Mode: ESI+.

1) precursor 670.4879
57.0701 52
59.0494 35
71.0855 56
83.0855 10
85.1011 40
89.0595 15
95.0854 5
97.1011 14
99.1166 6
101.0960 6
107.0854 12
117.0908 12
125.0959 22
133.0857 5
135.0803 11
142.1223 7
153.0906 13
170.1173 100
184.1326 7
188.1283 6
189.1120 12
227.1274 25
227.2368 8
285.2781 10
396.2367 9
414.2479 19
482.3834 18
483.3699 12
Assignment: C37H68NO9+; most likely C37H67NO9 as [M+H]+. No structure assigned. Likely class: Glycerolipids. It comes off at 530 s.
Peak assignments: 482.3834 C28H52NO5+ (C9H16O4 lost); 414.2479 C21H36NO7+; 396.2367 C21H34NO6+; 285.2781 C18H37O2+; 227.2368 C15H31O+; 227.1274 C12H19O4+; 189.1120 C9H17O4+; 188.1283 C9H18NO3+; 184.1326 C10H18NO2+; 170.1173 C9H16NO2+; 153.0906 C9H13O2+; 142.1223 C8H16NO+; 135.0803 C9H11O+; 125.0959 C8H13O+; 117.0908 C6H13O2+; 107.0854 C8H11+; 101.0960 C6H13O+; 99.1166 C7H15+; 97.1011 C7H13+; 95.0854 C7H11+; 85.1011 C6H13+; 83.0855 C6H11+; 71.0855 C5H11+; 59.0494 C3H7O+; 57.0701 C4H9+

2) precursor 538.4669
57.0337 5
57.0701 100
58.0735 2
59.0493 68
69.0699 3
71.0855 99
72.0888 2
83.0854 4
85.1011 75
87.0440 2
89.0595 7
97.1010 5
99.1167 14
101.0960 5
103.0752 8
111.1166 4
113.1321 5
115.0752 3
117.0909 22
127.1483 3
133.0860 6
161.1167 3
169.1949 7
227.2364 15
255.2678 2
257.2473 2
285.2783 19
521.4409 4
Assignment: C29H64NO7+; most likely C29H60O7 as [M+NH4]+. No structure assigned. Likely class: Organooxygen compounds. It comes off at 540 s.
Peak assignments: 521.4409 C29H61O7+ (NH3 lost); 285.2783 C18H37O2+; 227.2364 C15H31O+; 169.1949 C12H25+; 117.0909 C6H13O2+; 113.1321 C8H17+; 111.1166 C8H15+; 103.0752 C5H11O2+; 101.0960 C6H13O+; 99.1167 C7H15+; 97.1010 C7H13+; 85.1011 C6H13+; 83.0854 C6H11+; 71.0855 C5H11+; 59.0493 C3H7O+; 57.0701 C4H9+; 57.0337 C3H5O+
Candidates for C29H60O7 [M+NH4]+, with the chance of each: CCCCCCCCCCCCCOCC(C)OCC(C)OCC(C)OCC(C)OCCOCCO: 25%; CCCCCCCCCCCCCCOCC(C)OCC(C)OCC(C)OCCOCCOCCO: 4%; CCCCCCCCCCCCCCCOCC(C)OCC(C)OCCOCCOCCOCCO: 3%; none of these: 68%

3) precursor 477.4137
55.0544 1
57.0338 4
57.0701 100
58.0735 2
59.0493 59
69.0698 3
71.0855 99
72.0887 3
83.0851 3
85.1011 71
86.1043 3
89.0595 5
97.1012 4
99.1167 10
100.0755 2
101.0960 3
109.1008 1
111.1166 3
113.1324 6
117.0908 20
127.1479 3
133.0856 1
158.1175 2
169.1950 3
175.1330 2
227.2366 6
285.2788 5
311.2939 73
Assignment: C27H57O6+; most likely C27H56O6 as [M+H]+. No structure assigned. Likely class: Organooxygen compounds. It comes off at 544 s.
Peak assignments: 285.2788 C18H37O2+ (C9H20O4 lost); 227.2366 C15H31O+; 117.0908 C6H13O2+; 113.1324 C8H17+; 99.1167 C7H15+; 97.1012 C7H13+; 85.1011 C6H13+; 71.0855 C5H11+; 59.0493 C3H7O+; 57.0701 C4H9+
Candidates for C27H56O6 [M+H]+, with the chance of each: CCCCCCCCCCCCOCC(C)OCC(C)OCC(C)OCC(C)OCC(C)O (in silico): 16%; CCCCCCCCCCCCOC(C)COC(C)COC(C)COC(C)COC(C)CO: 16%; none of these: 68%

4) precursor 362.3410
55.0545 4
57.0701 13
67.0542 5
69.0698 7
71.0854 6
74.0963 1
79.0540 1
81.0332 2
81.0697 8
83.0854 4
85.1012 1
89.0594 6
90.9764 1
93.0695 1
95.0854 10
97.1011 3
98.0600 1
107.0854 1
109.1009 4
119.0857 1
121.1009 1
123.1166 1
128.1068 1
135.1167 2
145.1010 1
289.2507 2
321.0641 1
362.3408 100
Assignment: Composition C24H44NO+; not identified further. It comes off at 548 s.
Peak assignments: 362.3408 precursor; 145.1010 C11H13+; 135.1167 C10H15+; 128.1068 C7H14NO+; 123.1166 C9H15+; 121.1009 C9H13+; 119.0857 C9H11+; 109.1009 C8H13+; 107.0854 C8H11+; 98.0600 C5H8NO+; 97.1011 C7H13+; 95.0854 C7H11+; 93.0695 C7H9+; 85.1012 C6H13+; 83.0854 C6H11+; 81.0697 C6H9+; 81.0332 C5H5O+; 79.0540 C6H7+; 74.0963 C4H12N+; 71.0854 C5H11+; 69.0698 C5H9+; 67.0542 C5H7+; 57.0701 C4H9+; 55.0545 C4H7+

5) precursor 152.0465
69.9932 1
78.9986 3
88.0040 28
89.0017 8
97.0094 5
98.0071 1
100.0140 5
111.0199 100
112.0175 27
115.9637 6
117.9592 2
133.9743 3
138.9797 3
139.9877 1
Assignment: No confident match or formula. It comes off at 549 s.

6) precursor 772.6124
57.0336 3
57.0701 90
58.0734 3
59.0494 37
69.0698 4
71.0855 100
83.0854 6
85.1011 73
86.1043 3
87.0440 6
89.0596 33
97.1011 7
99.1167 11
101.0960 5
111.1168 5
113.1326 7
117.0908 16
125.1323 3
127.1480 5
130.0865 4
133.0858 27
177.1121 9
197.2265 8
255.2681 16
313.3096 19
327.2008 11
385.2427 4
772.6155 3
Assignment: C40H86NO12+; most likely C40H82O12 as [M+NH4]+. No structure assigned. Likely class: Organooxygen compounds. It comes off at 552 s.
Peak assignments: 772.6155 precursor; 327.2008 C14H31O8+; 313.3096 C20H41O2+; 255.2681 C17H35O+; 197.2265 C14H29+; 177.1121 C8H17O4+; 133.0858 C6H13O3+; 127.1480 C9H19+; 117.0908 C6H13O2+; 113.1326 C8H17+; 111.1168 C8H15+; 101.0960 C6H13O+; 99.1167 C7H15+; 97.1011 C7H13+; 89.0596 C4H9O2+; 87.0440 C4H7O2+; 85.1011 C6H13+; 83.0854 C6H11+; 71.0855 C5H11+; 59.0494 C3H7O+; 57.0701 C4H9+
Candidates for C40H82O12 [M+NH4]+, with the chance of each: CCCCCCCCCCCCCCOCC(C)OCC(C)OCC(C)OCC(C)OCCOCCOCCOCCOCCOCCOCCO (in silico): 12%; CCCCCCCCCCCCOCC(C)OCC(C)OCC(C)OCC(C)OCC(C)OCC(C)OCCOCCOCCOCCOCCO: 5%; CCCCCCCCCCCCCOCC(C)OCC(C)OCC(C)OCC(C)OCC(C)OCCOCCOCCOCCOCCOCCO: 3%; none of these: 80%

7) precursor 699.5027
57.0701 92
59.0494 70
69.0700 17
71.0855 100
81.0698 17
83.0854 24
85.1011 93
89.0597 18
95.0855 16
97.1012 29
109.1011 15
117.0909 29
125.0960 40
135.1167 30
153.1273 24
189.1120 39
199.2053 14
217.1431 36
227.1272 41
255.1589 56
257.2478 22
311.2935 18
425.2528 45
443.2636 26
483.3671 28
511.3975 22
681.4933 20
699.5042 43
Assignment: Ion formula probably C39H71O10+. This ion alone may not settle the call. It comes off at 561 s.
Peak assignments: 699.5042 precursor; 681.4933 C39H69O9+ (H2O lost); 511.3975 C30H55O6+ (C9H16O4 lost); 483.3671 C28H51O6+; 443.2636 C23H39O8+; 425.2528 C23H37O7+; 311.2935 C20H39O2+; 257.2478 C16H33O2+; 255.1589 C14H23O4+; 227.1272 C12H19O4+; 217.1431 C11H21O4+; 199.2053 C13H27O+; 189.1120 C9H17O4+; 153.1273 C10H17O+; 135.1167 C10H15+; 125.0960 C8H13O+; 117.0909 C6H13O2+; 109.1011 C8H13+; 97.1012 C7H13+; 95.0855 C7H11+; 85.1011 C6H13+; 83.0854 C6H11+; 81.0698 C6H9+; 71.0855 C5H11+; 69.0700 C5H9+; 59.0494 C3H7O+; 57.0701 C4H9+

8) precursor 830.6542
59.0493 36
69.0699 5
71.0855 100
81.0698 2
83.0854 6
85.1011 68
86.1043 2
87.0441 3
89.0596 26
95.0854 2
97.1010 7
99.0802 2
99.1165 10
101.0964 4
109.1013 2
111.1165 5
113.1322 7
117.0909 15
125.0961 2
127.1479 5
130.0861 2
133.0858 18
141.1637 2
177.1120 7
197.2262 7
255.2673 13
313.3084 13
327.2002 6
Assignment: C43H92NO13+; most likely C43H88O13 as [M+NH4]+. No structure assigned. Likely class: Organooxygen compounds. It comes off at 566 s.
Peak assignments: 327.2002 C14H31O8+; 255.2673 C17H35O+; 197.2262 C14H29+; 177.1120 C8H17O4+; 133.0858 C6H13O3+; 127.1479 C9H19+; 117.0909 C6H13O2+; 113.1322 C8H17+; 111.1165 C8H15+; 101.0964 C6H13O+; 99.1165 C7H15+; 97.1010 C7H13+; 89.0596 C4H9O2+; 85.1011 C6H13+; 83.0854 C6H11+; 71.0855 C5H11+; 69.0699 C5H9+; 59.0493 C3H7O+
Candidates for C43H88O13 [M+NH4]+, with the chance of each: CCCCCCCCCCCCCCOCC(C)OCC(C)OCC(C)OCC(C)OCC(C)OCCOCCOCCOCCOCCOCCOCCO (in silico): 17%; CCCCCCCCCCCCCOCC(C)OCC(C)OCC(C)OCC(C)OCC(C)OCC(C)OCCOCCOCCOCCOCCOCCO: 5%; none of these: 78%

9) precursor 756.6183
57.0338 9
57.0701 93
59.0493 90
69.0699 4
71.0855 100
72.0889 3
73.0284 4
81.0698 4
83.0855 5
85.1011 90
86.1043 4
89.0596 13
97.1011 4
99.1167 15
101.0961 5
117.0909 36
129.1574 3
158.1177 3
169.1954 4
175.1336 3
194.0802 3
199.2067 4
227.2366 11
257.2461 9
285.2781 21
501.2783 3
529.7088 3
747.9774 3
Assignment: C40H86NO11+; most likely C40H82O11 as [M+NH4]+. No structure assigned. Likely class: Organooxygen compounds. It comes off at 577 s.
Peak assignments: 285.2781 C18H37O2+; 227.2366 C15H31O+; 117.0909 C6H13O2+; 101.0961 C6H13O+; 99.1167 C7H15+; 97.1011 C7H13+; 85.1011 C6H13+; 83.0855 C6H11+; 71.0855 C5H11+; 69.0699 C5H9+; 59.0493 C3H7O+; 57.0701 C4H9+; 57.0338 C3H5O+
Candidates for C40H82O11 [M+NH4]+, with the chance of each: CCCCCCCCCCOCC(C)OCC(C)OCC(C)OCC(C)OCC(C)OCC(C)OCC(C)OCC(C)OCC(C)OCC(C)O (in silico): 15%; CCCCCCCCCCOC(C)COC(C)COC(C)COC(C)COC(C)COC(C)COC(C)COC(C)COC(C)COC(C)CO: 11%; CCCCCCCCCCCCCCOCC(C)OCC(C)OCC(C)OCC(C)OCC(C)OCC(C)OCCOCCOCCOCCO: 4%; none of these: 70%

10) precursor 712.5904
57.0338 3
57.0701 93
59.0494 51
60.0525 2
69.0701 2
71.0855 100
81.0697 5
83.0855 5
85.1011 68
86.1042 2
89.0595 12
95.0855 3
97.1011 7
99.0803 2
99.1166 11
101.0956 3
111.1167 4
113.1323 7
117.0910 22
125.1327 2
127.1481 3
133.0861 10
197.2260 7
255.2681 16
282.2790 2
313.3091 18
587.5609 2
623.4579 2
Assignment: C38H82NO10+; most likely C38H78O10 as [M+NH4]+. No structure assigned. Likely class: Organooxygen compounds. It comes off at 584 s.
Peak assignments: 313.3091 C20H41O2+; 255.2681 C17H35O+; 197.2260 C14H29+; 117.0910 C6H13O2+; 113.1323 C8H17+; 99.1166 C7H15+; 97.1011 C7H13+; 85.1011 C6H13+; 83.0855 C6H11+; 81.0697 C6H9+; 71.0855 C5H11+; 59.0494 C3H7O+; 57.0701 C4H9+
Candidates for C38H78O10 [M+NH4]+, with the chance of each: CCCCCCCCCCCCCCOCC(C)OCC(C)OCC(C)OCC(C)OCC(C)OCC(C)OCCOCCOCCO: 15%; none of these: 85%

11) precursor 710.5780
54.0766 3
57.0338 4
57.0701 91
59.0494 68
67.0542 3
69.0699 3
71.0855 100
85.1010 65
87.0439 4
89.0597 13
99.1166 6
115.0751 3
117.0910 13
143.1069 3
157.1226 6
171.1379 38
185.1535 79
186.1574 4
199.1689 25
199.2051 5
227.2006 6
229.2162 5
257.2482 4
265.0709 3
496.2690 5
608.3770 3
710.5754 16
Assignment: C38H80NO10+; most likely C38H76O10 as [M+NH4]+. No structure assigned. It comes off at 595 s.
Peak assignments: 710.5754 precursor; 257.2482 C16H33O2+; 229.2162 C14H29O2+; 227.2006 C14H27O2+; 199.2051 C13H27O+; 199.1689 C12H23O2+; 185.1535 C11H21O2+; 171.1379 C10H19O2+; 157.1226 C9H17O2+; 117.0910 C6H13O2+; 99.1166 C7H15+; 85.1010 C6H13+; 71.0855 C5H11+; 59.0494 C3H7O+; 57.0701 C4H9+; 57.0338 C3H5O+

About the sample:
Source given for the study: built environment
Instrument: Q Exactive
Setting: research building
Material: plastic surface swab
Extract: 50% ethanol
Surface location: microwave_table
Method: C18 positive ESI Q Exactive Plus
Data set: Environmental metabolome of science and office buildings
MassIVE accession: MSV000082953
